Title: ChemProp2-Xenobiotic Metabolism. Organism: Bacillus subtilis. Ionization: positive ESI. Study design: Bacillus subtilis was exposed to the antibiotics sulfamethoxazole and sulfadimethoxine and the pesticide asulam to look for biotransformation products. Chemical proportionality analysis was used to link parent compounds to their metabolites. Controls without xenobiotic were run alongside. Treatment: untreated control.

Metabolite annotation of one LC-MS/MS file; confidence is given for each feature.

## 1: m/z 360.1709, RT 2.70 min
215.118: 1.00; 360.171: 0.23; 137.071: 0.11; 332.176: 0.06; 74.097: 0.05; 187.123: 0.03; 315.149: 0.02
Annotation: Ion C22H22N3O2+, likely [M+H]+ of C22H21N3O2; structure open. (p = 0.81).
Peak assignments: 74.097 C4H12N+; 137.071 C7H9N2O+; 215.118 C13H15N2O+ loss of C9H7NO; 332.176 C21H22N3O+ loss of CO; 360.171 C22H22N3O2+ precursor

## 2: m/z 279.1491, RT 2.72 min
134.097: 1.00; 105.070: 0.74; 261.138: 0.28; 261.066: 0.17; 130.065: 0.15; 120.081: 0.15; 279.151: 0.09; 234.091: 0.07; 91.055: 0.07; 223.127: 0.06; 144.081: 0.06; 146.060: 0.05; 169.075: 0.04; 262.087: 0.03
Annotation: Composition C18H19N2O+; not identified further. (p = 1.00).
Peak assignments: 91.055 C7H7+ loss of C11H12N2O; 105.070 C8H9+ loss of C10H10N2O; 120.081 C8H10N+ loss of C10H9NO; 130.065 C9H8N+ loss of C9H11NO; 134.097 C9H12N+ loss of C9H7NO; 144.081 C10H10N+ loss of C8H9NO; 146.060 C9H8NO+ loss of C9H11N; 234.091 C16H12NO+ loss of C2H7N; 261.138 C18H17N2+ loss of H2O; 279.151 C18H19N2O+ precursor

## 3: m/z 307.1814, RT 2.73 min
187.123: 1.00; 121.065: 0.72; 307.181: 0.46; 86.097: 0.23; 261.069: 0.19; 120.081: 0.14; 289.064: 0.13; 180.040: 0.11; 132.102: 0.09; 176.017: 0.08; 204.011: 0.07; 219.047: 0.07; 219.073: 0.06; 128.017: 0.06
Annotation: Composition C20H23N2O+; not identified further. (p = 0.99).
Peak assignments: 86.097 C5H12N+; 120.081 C8H10N+ loss of C12H13NO; 121.065 C8H9O+ loss of C12H14N2; 187.123 C12H15N2+ loss of C8H8O; 307.181 C20H23N2O+ precursor

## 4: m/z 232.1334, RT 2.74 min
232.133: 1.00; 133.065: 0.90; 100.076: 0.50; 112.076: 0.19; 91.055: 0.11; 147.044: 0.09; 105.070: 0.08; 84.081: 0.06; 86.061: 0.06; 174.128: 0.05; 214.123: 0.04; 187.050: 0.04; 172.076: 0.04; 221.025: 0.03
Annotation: Ion C14H18NO2+, likely [M+H]+ of C14H17NO2; structure open. (p = 0.86).
Peak assignments: 84.081 C5H10N+ loss of C9H8O2; 86.061 C4H8NO+ loss of C10H10O; 91.055 C7H7+ loss of C7H11NO2; 100.076 C5H10NO+ loss of C9H8O; 105.070 C8H9+ loss of C6H9NO2; 112.076 C6H10NO+ loss of C8H8O; 133.065 C9H9O+ loss of C5H9NO; 147.044 C9H7O2+ loss of C5H11N; 174.128 C12H16N+ loss of C2H2O2; 214.123 C14H16NO+ loss of H2O; 232.133 C14H18NO2+ precursor
Chance of each structure for C14H17NO2 [M+H]+: CC(C)=CC(=O)NC1c2ccccc2CC1O: 0.07; CC=C(C)C(=O)NC1c2ccccc2CC1O: 0.06; O=C(NC1c2ccccc2CC1O)C1CCC1: 0.05; CC1(C(=O)NC2c3ccccc3CC2O)CC1: 0.04; none of these: 0.78

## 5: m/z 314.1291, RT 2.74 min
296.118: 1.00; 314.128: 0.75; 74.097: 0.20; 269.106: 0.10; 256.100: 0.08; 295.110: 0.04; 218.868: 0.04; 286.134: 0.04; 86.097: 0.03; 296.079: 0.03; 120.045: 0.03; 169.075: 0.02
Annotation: Ion C20H16N3O+, likely [M+H]+ of C20H15N3O; structure open. (p = 0.91).
Peak assignments: 296.118 C20H14N3+ loss of H2O; 314.128 C20H16N3O+ precursor

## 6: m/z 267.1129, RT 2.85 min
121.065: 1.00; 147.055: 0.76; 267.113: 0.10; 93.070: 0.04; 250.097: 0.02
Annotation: Ion C16H15N2O2+, likely [M+H]+ of C16H14N2O2; structure open. (p = 0.89).
Peak assignments: 93.070 C7H9+ loss of C9H6N2O2; 121.065 C8H9O+ loss of C8H6N2O; 147.055 C8H7N2O+ loss of C8H8O; 267.113 C16H15N2O2+ precursor
Chance of each structure for C16H14N2O2 [M+H]+: O=c1c2ccccc2ncn1CCc1ccc(O)cc1 (in silico): 0.14; 3-[2-(4-hydroxyphenyl)ethylimino]-1H-indol-2-one, O=C1Nc2ccccc2C1=NCCc1ccc(O)cc1: 0.06; 4-(2-quinazolin-4-yloxyethyl)phenol, Oc1ccc(CCOc2ncnc3ccccc23)cc1: 0.04; none of these: 0.76

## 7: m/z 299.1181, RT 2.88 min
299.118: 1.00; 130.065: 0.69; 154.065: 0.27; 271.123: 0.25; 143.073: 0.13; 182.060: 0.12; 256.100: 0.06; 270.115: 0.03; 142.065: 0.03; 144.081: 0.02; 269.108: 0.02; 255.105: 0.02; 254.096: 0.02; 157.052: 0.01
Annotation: Ion formula probably C20H15N2O+. (p = 0.75).
Peak assignments: 130.065 C9H8N+ loss of C11H7NO; 143.073 C10H9N+•; 154.065 C11H8N+ loss of C9H7NO; 182.060 C12H8NO+ loss of C8H7N; 271.123 C19H15N2+ loss of CO; 299.118 C20H15N2O+ precursor

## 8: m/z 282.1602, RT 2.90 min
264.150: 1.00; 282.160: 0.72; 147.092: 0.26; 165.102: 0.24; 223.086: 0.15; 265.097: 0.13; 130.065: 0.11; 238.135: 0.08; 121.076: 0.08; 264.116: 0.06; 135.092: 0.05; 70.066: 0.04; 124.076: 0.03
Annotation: Ion C17H20N3O+, likely [M+H]+ of C17H19N3O; structure open. (p = 0.87).
Peak assignments: 121.076 C7H9N2+ loss of C10H11NO; 130.065 C9H8N+ loss of C8H12N2O; 135.092 C8H11N2+ loss of C9H9NO; 147.092 C9H11N2+ loss of C8H9NO; 165.102 C9H13N2O+ loss of C8H7N; 223.086 C14H11N2O+ loss of C3H9N; 238.135 C15H16N3+ loss of C2H4O; 264.150 C17H18N3+ loss of H2O; 282.160 C17H20N3O+ precursor

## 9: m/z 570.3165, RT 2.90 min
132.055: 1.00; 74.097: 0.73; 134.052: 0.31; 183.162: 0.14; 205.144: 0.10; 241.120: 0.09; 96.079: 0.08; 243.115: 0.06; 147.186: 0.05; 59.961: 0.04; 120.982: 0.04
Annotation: No annotation.

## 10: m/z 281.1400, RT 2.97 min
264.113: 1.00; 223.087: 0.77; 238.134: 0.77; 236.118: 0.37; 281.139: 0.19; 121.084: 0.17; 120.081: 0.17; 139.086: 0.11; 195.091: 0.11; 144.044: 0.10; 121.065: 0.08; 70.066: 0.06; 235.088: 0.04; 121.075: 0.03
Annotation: Ion C16H17N4O+, likely [M+H]+ of C16H16N4O; structure open. (p = 0.86).
Peak assignments: 70.066 C4H8N+; 120.081 C8H10N+ loss of C8H7N3O; 121.065 C8H9O+ loss of C8H8N4; 139.086 C7H11N2O+ loss of C9H6N2; 144.044 C9H6NO+ loss of C7H11N3; 195.091 C13H11N2+ loss of C3H6N2O; 223.087 C14H11N2O+ loss of C2H6N2; 236.118 C15H14N3+ loss of CH3NO; 238.134 C15H16N3+ loss of HNCO; 264.113 C16H14N3O+ loss of NH3; 281.139 C16H17N4O+ precursor

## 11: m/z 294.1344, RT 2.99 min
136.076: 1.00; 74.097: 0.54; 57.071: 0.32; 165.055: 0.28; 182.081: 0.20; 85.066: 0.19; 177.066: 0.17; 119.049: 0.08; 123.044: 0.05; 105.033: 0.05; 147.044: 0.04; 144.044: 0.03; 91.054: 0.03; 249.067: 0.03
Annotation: Ion C15H20NO5+, likely [M+H]+ of C15H19NO5; structure open. Likely class: Carboxylic acids and derivatives. (p = 0.98).
Peak assignments: 57.071 C4H9+; 74.097 C4H12N+; 85.066 C5H9O+; 105.033 C7H5O+ loss of C8H15NO4; 119.049 C8H7O+ loss of C7H13NO4; 123.044 C7H7O2+ loss of C8H13NO3; 136.076 C8H10NO+ loss of C7H10O4; 147.044 C9H7O2+ loss of C6H13NO3; 165.055 C9H9O3+ loss of C6H11NO2; 182.081 C9H12NO3+ loss of C6H8O2

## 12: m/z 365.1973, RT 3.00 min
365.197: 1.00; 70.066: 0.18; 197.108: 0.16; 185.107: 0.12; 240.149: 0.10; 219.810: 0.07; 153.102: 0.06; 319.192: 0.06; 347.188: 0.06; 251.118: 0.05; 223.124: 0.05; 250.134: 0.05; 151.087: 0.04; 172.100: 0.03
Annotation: Ion C21H25N4O2+, likely [M+H]+ of C21H24N4O2; structure open. (p = 0.90).
Peak assignments: 70.066 C4H8N+; 151.087 C8H11N2O+; 153.102 C8H13N2O+; 172.100 C11H12N2+•; 185.107 C12H13N2+ loss of C9H12N2O2; 197.108 C13H13N2+ loss of C8H12N2O2; 223.124 C15H15N2+ loss of C6H10N2O2; 250.134 C16H16N3+ loss of C5H9NO2; 251.118 C16H15N2O+ loss of C5H10N2O; 319.192 C20H23N4+ loss of CH2O2; 347.188 C21H23N4O+ loss of H2O; 365.197 C21H25N4O2+ precursor

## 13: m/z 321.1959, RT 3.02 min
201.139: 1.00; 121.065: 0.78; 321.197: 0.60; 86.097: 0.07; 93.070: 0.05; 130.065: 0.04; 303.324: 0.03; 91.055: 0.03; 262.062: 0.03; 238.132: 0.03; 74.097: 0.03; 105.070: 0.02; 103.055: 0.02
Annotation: Composition C21H25N2O+; not identified further. (p = 0.99).
Peak assignments: 86.097 C5H12N+; 93.070 C7H9+; 121.065 C8H9O+; 201.139 C13H17N2+ loss of C8H8O; 321.197 C21H25N2O+ precursor

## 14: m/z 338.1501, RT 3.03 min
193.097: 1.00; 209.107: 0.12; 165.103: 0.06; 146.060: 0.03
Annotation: Ion C19H20N3O3+, likely [M+H]+ of C19H19N3O3; structure open. (p = 0.82).
Peak assignments: 165.103 C9H13N2O+ loss of C10H7NO2; 193.097 C10H13N2O2+ loss of C9H7NO; 209.107 C14H13N2+ loss of C5H7NO3

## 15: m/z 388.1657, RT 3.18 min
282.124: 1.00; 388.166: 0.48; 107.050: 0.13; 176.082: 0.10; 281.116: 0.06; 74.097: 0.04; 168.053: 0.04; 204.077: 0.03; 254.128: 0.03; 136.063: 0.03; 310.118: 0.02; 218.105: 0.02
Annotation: Ion formula probably C23H22N3O3+. (p = 0.83).
Peak assignments: 74.097 C4H12N+; 107.050 C7H7O+; 176.082 C9H10N3O+; 282.124 C16H16N3O2+ loss of C7H6O; 388.166 C23H22N3O3+ precursor

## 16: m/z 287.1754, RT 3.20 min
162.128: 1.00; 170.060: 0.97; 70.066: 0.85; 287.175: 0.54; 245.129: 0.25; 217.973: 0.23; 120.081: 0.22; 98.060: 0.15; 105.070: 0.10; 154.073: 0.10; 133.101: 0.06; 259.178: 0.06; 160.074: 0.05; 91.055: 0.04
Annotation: Ion C17H23N2O2+, likely [M+H]+ of C17H22N2O2; structure open. (p = 0.98).
Peak assignments: 70.066 C4H8N+; 91.055 C7H7+ loss of C10H16N2O2; 98.060 C5H8NO+ loss of C12H15NO; 105.070 C8H9+ loss of C9H14N2O2; 120.081 C8H10N+ loss of C9H13NO2; 133.101 C10H13+ loss of C7H10N2O2; 154.073 C7H10N2O2+•; 162.128 C11H16N+ loss of C6H7NO2; 170.060 C11H8NO+ loss of C6H15NO; 245.129 C14H17N2O2+ loss of C3H6; 287.175 C17H23N2O2+ precursor
Chance of each structure for C17H22N2O2 [M+H]+: CC(C)c1ccc(CC2N=C(O)C3CCCN3C2=O)cc1 (in silico): 0.13; none of these: 0.87

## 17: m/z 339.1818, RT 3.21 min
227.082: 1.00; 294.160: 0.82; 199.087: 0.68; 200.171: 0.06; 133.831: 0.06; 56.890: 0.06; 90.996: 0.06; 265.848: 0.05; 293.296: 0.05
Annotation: Ion C19H23N4O2+, likely [M+H]+ of C19H22N4O2; structure open. (p = 0.97).
Peak assignments: 199.087 C12H11N2O+ loss of C7H12N2O; 227.082 C13H11N2O2+ loss of C6H12N2; 294.160 C18H20N3O+ loss of CH3NO
Chance of each structure for C19H22N4O2 [M+H]+: Cc1nc(C(=O)NC(CC(C)C)C(N)=O)cc2c1[nH]c1ccccc12 (in silico): 0.07; CCC(C)C(NC(=O)c1cc2c([nH]c3ccccc32)c(C)n1)C(N)=O (in silico): 0.06; none of these: 0.87

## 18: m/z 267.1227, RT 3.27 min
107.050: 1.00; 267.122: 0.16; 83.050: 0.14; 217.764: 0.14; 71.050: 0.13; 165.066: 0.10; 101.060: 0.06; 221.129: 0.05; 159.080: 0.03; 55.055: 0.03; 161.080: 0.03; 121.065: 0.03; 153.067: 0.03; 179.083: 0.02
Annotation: Composition C14H19O5+; not identified further. (p = 0.99).
Peak assignments: 71.050 C4H7O+ loss of C10H12O4; 83.050 C5H7O+ loss of C9H12O4; 101.060 C5H9O2+ loss of C9H10O3; 107.050 C7H7O+ loss of C7H12O4; 267.122 C14H19O5+ precursor

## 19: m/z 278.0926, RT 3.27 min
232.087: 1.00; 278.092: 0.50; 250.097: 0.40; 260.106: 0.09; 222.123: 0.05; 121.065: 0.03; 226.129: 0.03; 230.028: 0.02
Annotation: Composition C16H12N3O2+; not identified further. (p = 0.98).
Peak assignments: 232.087 C15H10N3+ loss of CH2O2; 250.097 C15H12N3O+ loss of CO; 278.092 C16H12N3O2+ precursor
Chance of each structure for C16H11N3O2 [M+H]+: 2-indolo[3,2-b]quinoxalin-6-ylacetic acid, O=C(O)Cn1c2ccccc2c2nc3ccccc3nc21: 0.18; 2,6-dipyridin-2-ylpyridine-4-carboxylic acid, O=C(O)c1cc(-c2ccccn2)nc(-c2ccccn2)c1: 0.11; Indirubin-3'-monoxime, O=Nc1c(-c2c(O)[nH]c3ccccc23)[nH]c2ccccc12: 0.03; none of these: 0.68

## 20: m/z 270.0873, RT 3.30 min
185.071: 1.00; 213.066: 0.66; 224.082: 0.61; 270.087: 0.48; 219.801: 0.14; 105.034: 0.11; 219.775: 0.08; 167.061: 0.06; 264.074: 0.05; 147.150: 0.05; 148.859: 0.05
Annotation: Ion C14H12N3O3+, likely [M+H]+ of C14H11N3O3; structure open. (p = 0.99).
Peak assignments: 105.034 C7H5O+ loss of C7H7N3O2; 167.061 C11H7N2+ loss of C3H5NO3; 185.071 C11H9N2O+ loss of C3H3NO2; 213.066 C12H9N2O2+ loss of C2H3NO; 224.082 C13H10N3O+ loss of CH2O2; 270.087 C14H12N3O3+ precursor
Chance of each structure for C14H11N3O3 [M+H]+: O=C(O)CNC(=O)c1nccc2c1[nH]c1ccccc12 (in silico): 0.13; O=C(O)CNC(=O)c1cc2c(cn1)[nH]c1ccccc12 (in silico): 0.07; none of these: 0.80

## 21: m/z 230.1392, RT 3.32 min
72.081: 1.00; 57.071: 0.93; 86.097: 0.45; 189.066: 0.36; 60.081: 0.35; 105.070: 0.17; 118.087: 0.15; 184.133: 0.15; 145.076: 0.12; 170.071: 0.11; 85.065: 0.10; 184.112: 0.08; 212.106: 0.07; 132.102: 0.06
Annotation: Ion C11H20NO4+, likely [M+H]+ of C11H19NO4; structure open. Likely class: Carboxylic acids and derivatives. (p = 0.99).
Peak assignments: 57.071 C4H9+ loss of C7H11NO4; 60.081 C3H10N+ loss of C8H10O4; 72.081 C4H10N+ loss of C7H10O4; 85.065 C5H9O+ loss of C6H11NO3; 86.097 C5H12N+ loss of C6H8O4; 105.070 C8H9+ loss of C3H11NO4; 118.087 C5H12NO2+ loss of C6H8O2; 132.102 C6H14NO2+ loss of C5H6O2; 184.133 C10H18NO2+ loss of CH2O2
Chance of each structure for C11H19NO4 [M+H]+: CCC(C)C(=O)C(=O)NC(C(=O)O)C(C)C (in silico): 0.13; 3-methyl-2-[(4-methyl-2-oxopentanoyl)amino]butanoic acid, CC(C)CC(=O)C(=O)NC(C(=O)O)C(C)C (in silico): 0.06; none of these: 0.81

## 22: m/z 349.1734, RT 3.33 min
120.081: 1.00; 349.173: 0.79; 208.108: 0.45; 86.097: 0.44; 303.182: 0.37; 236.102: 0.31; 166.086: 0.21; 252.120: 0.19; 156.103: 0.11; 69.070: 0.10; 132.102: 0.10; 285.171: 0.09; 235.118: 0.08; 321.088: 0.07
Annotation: Ion C16H26N2NaO5+, likely [M+Na]+ of C16H26N2O5; structure open. Another ion of the same compound would help confirm this. (p = 0.93).
Peak assignments: 69.070 C5H9+; 86.097 C5H12N+; 120.081 C8H10N+; 132.102 C6H14NO2+; 156.103 C8H14NO2+ loss of C8H12NNaO3; 166.086 C9H12NO2+ loss of C7H14NNaO3; 285.171 C15H25O5+ loss of CHN2Na; 349.173 C16H26N2NaO5+ precursor

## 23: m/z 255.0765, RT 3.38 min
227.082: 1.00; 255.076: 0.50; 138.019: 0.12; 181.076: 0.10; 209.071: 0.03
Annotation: Ion C14H11N2O3+, likely [M+H]+ of C14H10N2O3; structure open. (p = 0.99).
Peak assignments: 138.019 C6H4NO3+ loss of C8H7N; 181.076 C12H9N2+ loss of C2H2O3; 227.082 C13H11N2O2+ loss of CO; 255.076 C14H11N2O3+ precursor
Chance of each structure for C14H10N2O3 [M+H]+: 9H-Pyrido(3,4-b)indole-3-carboxylic acid, 1-acetyl-, CC(=O)c1nc(C(=O)O)cc2c1[nH]c1ccccc12: 0.15; O=C(O)c1cc2c([nH]c3ccccc32)c(C=CO)n1 (in silico): 0.05; 5-methyl-4-oxo-1H-1,10-phenanthroline-2-carboxylic acid, Cc1cc2cccnc2c2[nH]c(C(=O)O)cc(=O)c12: 0.03; none of these: 0.77

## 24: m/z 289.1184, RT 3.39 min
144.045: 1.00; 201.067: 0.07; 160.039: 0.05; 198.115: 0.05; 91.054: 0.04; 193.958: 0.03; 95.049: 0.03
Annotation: Ion C15H17N2O4+, likely [M+H]+ of C15H16N2O4; structure open. (p = 0.84).
Peak assignments: 144.045 C9H6NO+ loss of C6H11NO3; 160.039 C9H6NO2+ loss of C6H11NO2; 201.067 C11H9N2O2+ loss of C4H8O2

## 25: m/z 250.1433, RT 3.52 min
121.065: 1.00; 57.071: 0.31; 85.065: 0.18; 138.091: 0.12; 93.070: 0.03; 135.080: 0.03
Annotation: Composition C14H20NO3+; not identified further. (p = 1.00).
Peak assignments: 57.071 C4H9+ loss of C10H11NO3; 85.065 C5H9O+ loss of C9H11NO2; 121.065 C8H9O+ loss of C6H11NO2; 138.091 C8H12NO+ loss of C6H8O2

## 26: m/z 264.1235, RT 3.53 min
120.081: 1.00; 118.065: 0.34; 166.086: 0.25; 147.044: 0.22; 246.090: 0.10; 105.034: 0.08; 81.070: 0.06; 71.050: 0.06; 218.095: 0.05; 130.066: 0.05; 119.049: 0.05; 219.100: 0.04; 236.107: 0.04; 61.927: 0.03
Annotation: Ion C14H18NO4+, likely [M+H]+ of C14H17NO4; structure open. Likely class: Carboxylic acids and derivatives. (p = 0.95).
Peak assignments: 71.050 C4H7O+ loss of C10H11NO3; 81.070 C6H9+ loss of C8H9NO4; 105.034 C7H5O+ loss of C7H13NO3; 118.065 C8H8N+ loss of C6H10O4; 119.049 C8H7O+ loss of C6H11NO3; 120.081 C8H10N+ loss of C6H8O4; 130.066 C9H8N+ loss of C5H10O4; 147.044 C9H7O2+ loss of C5H11NO2; 166.086 C9H12NO2+ loss of C5H6O2
Chance of each structure for C14H17NO4 [M+H]+: 2-(2-oxopentanoylamino)-3-phenylpropanoic acid, CCCC(=O)C(=O)NC(Cc1ccccc1)C(=O)O: 0.06; CC(C)C(=O)C(=O)NC(Cc1ccccc1)C(=O)O (in silico): 0.05; 2-(4-oxopentanoylamino)-3-phenylpropanoic acid, CC(=O)CCC(=O)NC(Cc1ccccc1)C(=O)O: 0.04; none of these: 0.85

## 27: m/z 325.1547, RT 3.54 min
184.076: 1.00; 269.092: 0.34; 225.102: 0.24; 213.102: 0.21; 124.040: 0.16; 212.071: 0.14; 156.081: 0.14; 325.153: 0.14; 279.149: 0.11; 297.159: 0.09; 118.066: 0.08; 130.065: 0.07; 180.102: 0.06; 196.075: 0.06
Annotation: Best formula C19H20N2O3 as [M+H]+; not identified further.
Peak assignments: 118.066 C8H8N+; 124.040 C6H6NO2+; 130.065 C9H8N+ loss of C10H13NO3; 156.081 C11H10N+ loss of C8H11NO3; 180.102 C10H14NO2+ loss of C9H7NO; 184.076 C12H10NO+ loss of C7H11NO2; 196.075 C13H10NO+ loss of C6H11NO2; 212.071 C13H10NO2+ loss of C6H11NO; 213.102 C13H13N2O+ loss of C6H8O2; 225.102 C14H13N2O+ loss of C5H8O2; 269.092 C15H13N2O3+ loss of C4H8; 279.149 C18H19N2O+ loss of CH2O2; 297.159 C18H21N2O2+ loss of CO; 325.153 C19H21N2O3+ precursor

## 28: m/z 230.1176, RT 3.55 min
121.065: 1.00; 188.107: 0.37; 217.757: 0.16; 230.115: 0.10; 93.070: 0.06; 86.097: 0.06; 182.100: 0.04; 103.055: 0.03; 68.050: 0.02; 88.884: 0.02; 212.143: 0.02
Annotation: Ion C14H16NO2+, likely [M+H]+ of C14H15NO2; structure open. (p = 0.77).
Peak assignments: 93.070 C7H9+ loss of C7H7NO2; 121.065 C8H9O+ loss of C6H7NO; 188.107 C12H14NO+ loss of C2H2O; 230.115 C14H16NO2+ precursor
Chance of each structure for C14H15NO2 [M+H]+: Cc1ccc(C=O)n1CCc1ccc(O)cc1 (in silico): 0.12; none of these: 0.88

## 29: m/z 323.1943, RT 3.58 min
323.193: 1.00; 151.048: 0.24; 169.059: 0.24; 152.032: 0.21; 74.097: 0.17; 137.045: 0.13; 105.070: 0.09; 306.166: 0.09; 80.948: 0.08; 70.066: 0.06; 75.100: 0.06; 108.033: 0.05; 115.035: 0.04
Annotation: Ion C15H28N2NaO4+, likely [M+Na]+ of C15H28N2O4; structure open. (p = 0.99).
Peak assignments: 70.066 C4H8N+; 74.097 C4H12N+; 105.070 C8H9+; 151.048 C5H8N2NaO2+ loss of C10H20O2; 152.032 C5H7NNaO3+ loss of C10H21NO; 169.059 C5H10N2NaO3+ loss of C10H18O; 323.193 C15H28N2NaO4+ precursor
Chance of each structure for C15H28N2O4 [M+Na]+: Gln-C10:0, CCCCCCCCCC(=O)NC(CCC(N)=O)C(=O)O: 0.07; none of these: 0.93

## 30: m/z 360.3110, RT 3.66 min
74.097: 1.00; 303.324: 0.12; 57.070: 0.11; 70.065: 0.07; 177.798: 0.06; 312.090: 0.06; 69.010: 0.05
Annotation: Composition C20H42NO4+; not identified further. (p = 0.92).
Peak assignments: 57.070 C4H9+; 70.065 C4H8N+; 74.097 C4H12N+
